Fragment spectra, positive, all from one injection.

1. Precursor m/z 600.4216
strong (>30%): 86.0966 [C5H12N+] 102.0551 [C4H8NO2+] 245.1860 [C12H25N2O3+]
medium (5-30%): 84.0446 [C4H6NO+] 132.1027 [C6H14NO2+] 226.2171 [C14H28NO+] 328.2486 [C18H34NO4+] 356.2456
weak (<5%): 199.1813 245.2092
ID: C31H58N3O8+; most likely C31H57N3O8 as [M+H]+. No structure assigned. RT = 314 s

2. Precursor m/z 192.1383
strong (>30%): 105.0699 [C8H9+ (C4H9NO lost)] 122.0964 [C8H12N+ (C4H6O lost)]
medium (5-30%): 192.1382 [C12H18NO+ precursor]
weak (<5%): 79.0544 88.0758
ID: C12H18NO+; most likely C12H17NO as [M+H]+. No structure assigned. RT = 208 s.
Chance of each structure for C12H17NO [M+H]+: N-Phenethylisobutyramide, CC(C)C(=O)NCCc1ccccc1, p=0.12 | C4 0 N-Acyl 2-phenylethylamine, CCCC(=O)NCCc1ccccc1, p=0.05 | not listed, p=0.83

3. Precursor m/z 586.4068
strong (>30%): 86.0966 [C5H12N+] 102.0550 [C4H8NO2+] 245.1861 [C12H25N2O3+]
medium (5-30%): 84.0445 [C4H6NO+] 212.2011 [C13H26NO+] 314.2314 342.2275 [C18H32NO5+]
weak (<5%): 130.0498 132.1019 [C6H14NO2+] 195.1742 [C13H23O+]
ID: C30H56N3O8+; most likely C30H55N3O8 as [M+H]+. No structure assigned. RT = 305 s

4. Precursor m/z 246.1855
strong (>30%): 105.0700 [C8H9+] 122.0965 [C8H12N+] 246.1854 [C16H24NO+ precursor]
medium (5-30%): 148.0753 [C9H10NO+ (C7H14 lost)]
weak (<5%): 97.1015 [C7H13+] 184.8809
ID: Ion formula C16H24NO+; adduct and structure open. RT = 209 s

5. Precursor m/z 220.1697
strong (>30%): 105.0699 [C8H9+] 122.0964 [C8H12N+ (C6H10O lost)]
medium (5-30%): 99.0804 [C6H11O+] 220.1697 [C14H22NO+ precursor]
weak (<5%): 79.0545 103.0543 116.1069
ID: C14H22NO+; most likely C14H21NO as [M+H]+. No structure assigned. Likely class: Fatty Acyls. RT = 264 s.
Chance of each structure for C14H21NO [M+H]+: 3-methyl-N-(2-phenylethyl)pentanamide, CCC(C)CC(=O)NCCc1ccccc1, p=0.13 | Phenylethylamide 219.2, CCCCCC(=O)NCCc1ccccc1, p=0.09 | not listed, p=0.78

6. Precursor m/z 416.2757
strong (>30%): 90.0550 [C3H8NO2+] 147.0764 [C5H11N2O3+] 242.2114 [C14H28NO2+] 252.1958 [C15H26NO2+]
medium (5-30%): 95.0857 [C7H11+] 101.0711 [C4H9N2O+] 265.1917 [C15H25N2O2+] 270.2067 [C15H28NO3+] 281.2215 [C16H29N2O2+] 309.2170 [C17H29N2O3+]
ID: C20H38N3O6+; most likely C20H37N3O6 as [M+H]+. No structure assigned. Likely class: Carboxylic acids and derivatives. RT = 258 s

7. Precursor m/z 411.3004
strong (>30%): 105.0699 [C8H9+] 122.0964 [C8H12N+] 206.1540 [C13H20NO+]
weak (<5%): 85.0649
ID: C26H39N2O2+; most likely C13H19NO as [2M+H]+. No structure assigned. Likely class: Fatty Acyls. Another ion of the same compound would help confirm this. RT = 230 s

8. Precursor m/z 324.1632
strong (>30%): 324.1628 [C17H26NO3S+ precursor]
medium (5-30%): 192.0478 [C10H10NOS+] 210.0590 [C10H12NO2S+] 224.1102 [C12H18NOS+] 236.0742 [C12H14NO2S+ (C5H12O lost)] 252.1416 [C14H22NOS+ (C3H4O2 lost)] 262.1247 281.1447 [C15H23NO2S+•] 296.1674 [C16H26NO2S+ (CO lost)] 306.1516 [C17H24NO2S+ (H2O lost)]
ID: C17H26NO3S+; most likely C17H25NO3S as [M+H]+. No structure assigned. RT = 293 s

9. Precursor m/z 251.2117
strong (>30%): 105.0699 [C8H9+] 122.0964 [C8H12N+] 206.1541 [C13H20NO+ (C2H7N lost)]
weak (<5%): 85.0649
ID: Ion formula C15H27N2O+; adduct and structure open. RT = 230 s

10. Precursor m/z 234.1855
strong (>30%): 105.0699 [C8H9+] 122.0965 [C8H12N+] 234.1853 [C15H24NO+ precursor]
medium (5-30%): 95.0856 [C7H11+]
weak (<5%): 79.0544 103.0541 113.0960 130.1226
ID: C15H24NO+; most likely C15H23NO as [M+H]+. No structure assigned. RT = 283 s.
Chance of each structure for C15H23NO [M+H]+: 5-methyl-N-(2-phenylethyl)hexanamide, CC(C)CCCC(=O)NCCc1ccccc1, p=0.16 | 4-methyl-N-(2-phenylethyl)hexanamide, CCC(C)CCC(=O)NCCc1ccccc1, p=0.08 | not listed, p=0.76

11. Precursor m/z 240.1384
strong (>30%): 105.0699 [C8H9+] 122.0964 [C8H12N+]
medium (5-30%): 91.0543 [C7H7+] 240.1384 [C16H18NO+ precursor]
weak (<5%): 79.0544 103.0543
ID: Ion formula C16H18NO+; adduct and structure open. Likely class: Benzene and substituted derivatives. RT = 248 s

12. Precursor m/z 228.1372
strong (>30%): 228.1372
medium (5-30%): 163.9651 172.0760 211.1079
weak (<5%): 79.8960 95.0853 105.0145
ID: Unknown. RT = 235 s

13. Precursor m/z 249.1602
strong (>30%): 130.0652 [C9H8N+] 148.0758 [C9H10NO+] 156.1021 [C8H14NO2+ (C6H7N lost)]
medium (5-30%): 85.0649 [C5H9O+] 114.0914 [C6H12NO+] 136.0756 [C8H10NO+] 249.1612 [C14H21N2O2+ precursor]
weak (<5%): 102.0916 [C5H12NO+] 106.0651 [C7H8N+] 165.1025
ID: C14H21N2O2+; most likely C14H20N2O2 as [M+H]+. No structure assigned. RT = 206 s

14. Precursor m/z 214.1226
strong (>30%): 214.1229 [C14H16NO+ precursor]
medium (5-30%): 131.9299 144.0811 [C10H10N+ (C4H6O lost)] 149.9407 186.1279 [C13H16N+ (CO lost)] 196.1121 [C14H14N+ (H2O lost)]
weak (<5%): 100.1120 141.0003 172.0759 [C11H10NO+ (C3H6 lost)] 172.1124 [C12H14N+ (C2H2O lost)]
ID: Ion formula C14H16NO+; adduct and structure open. RT = 211 s

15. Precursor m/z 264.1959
strong (>30%): 105.0700 [C8H9+] 122.0965 [C8H12N+] 246.1853 [C16H24NO+ (H2O lost)]
medium (5-30%): 97.1013 [C7H13+] 148.0757 [C9H10NO+]
weak (<5%): 83.0859 125.0962 190.1228 264.1951 [C16H26NO2+ precursor]
ID: C16H26NO2+; most likely C16H25NO2 as [M+H]+. No structure assigned. RT = 209 s.
Chance of each structure for C16H25NO2 [M+H]+: CCCCCC(O)CC(=O)NCCc1ccccc1 (in silico), p=0.19 | not listed, p=0.81

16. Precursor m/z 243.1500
strong (>30%): 83.0493 [C5H7O+] 144.0809 [C10H10N+ (C5H9NO lost)]
medium (5-30%): 161.1079 [C10H13N2+ (C5H6O lost)] 226.1230 [C15H16NO+ (NH3 lost)] 243.1481 [C15H19N2O+ precursor]
weak (<5%): 207.1180 225.1266
ID: C15H19N2O+; most likely C15H18N2O as [M+H]+. No structure assigned. Likely class: Indoles and derivatives. RT = 235 s.
Chance of each structure for C15H18N2O [M+H]+: N-[2-(1H-indol-3-yl)ethyl]-3-methylbut-2-enamide, CC(C)=CC(=O)NCCc1c[nH]c2ccccc12, p=0.44 | CC1CC1C(=O)NCCc1ccc2[nH]ccc2c1, p=0.04 | not listed, p=0.52

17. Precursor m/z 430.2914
strong (>30%): 90.0550 [C3H8NO2+] 147.0764 [C5H11N2O3+] 256.2269 [C15H30NO2+] 266.2116 [C16H28NO2+]
medium (5-30%): 101.0711 [C4H9N2O+] 279.2067 [C16H27N2O2+] 284.2217 [C16H30NO3+] 295.2371 [C17H31N2O2+] 323.2339 [C18H31N2O3+] 412.2831
ID: C21H40N3O6+; most likely C21H39N3O6 as [M+H]+. No structure assigned. Likely class: Carboxylic acids and derivatives. RT = 277 s.
Chance of each structure for C21H39N3O6 [M+H]+: CCCCCCCCCCCC(=O)NC(C(=O)NCC(=O)NC(C)C(=O)O)C(C)O (in silico), p=0.16 | not listed, p=0.84

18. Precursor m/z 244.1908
strong (>30%): 226.1803 [C13H24NO2+ (H2O lost)]
medium (5-30%): 81.0701 [C6H9+] 83.0857 [C6H11+] 95.0857 [C7H11+] 97.1013 [C7H13+] 107.0856 [C8H11+] 121.1012 [C9H13+] 163.1483 [C12H19+ (CH7NO3 lost)] 180.1747 [C12H22N+ (CH2O2 + H2O lost)] 181.1586 [C12H21O+ (CH5NO2 lost)]
ID: C13H26NO3+; most likely C13H25NO3 as [M+H]+. No structure assigned. Likely class: Fatty Acyls. RT = 222 s.
Chance of each structure for C13H25NO3 [M+H]+: 13-amino-13-oxotridecanoic acid, NC(=O)CCCCCCCCCCCC(=O)O (in silico), p=0.21 | not listed, p=0.79

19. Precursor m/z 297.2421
strong (>30%): 81.0702 [C6H9+] 95.0857 [C7H11+] 109.1015 [C8H13+] 232.9282 279.2319 [C18H31O2+ (H2O lost)]
medium (5-30%): 121.1013 [C9H13+] 149.1331 [C11H17+] 250.9380 261.2219 [C18H29O+ (2 H2O lost)] 297.2432 [C18H33O3+ precursor]
ID: Ion formula C18H33O3+; adduct and structure open. RT = 291 s

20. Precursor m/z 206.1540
strong (>30%): 105.0699 [C8H9+] 122.0964 [C8H12N+ (C5H8O lost)] 206.1540 [C13H20NO+ precursor]
weak (<5%): 79.0544 85.0649 102.0914 103.0543
ID: Ion formula C13H20NO+; adduct and structure open. Likely class: Fatty Acyls. RT = 228 s

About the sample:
Organism: Bacillus subtilis
Mass spectrometer: Q Exactive
Genotype: wild type
Medium: LB agar
Time: 96 h
Study: Pseud Bac timecourse 2
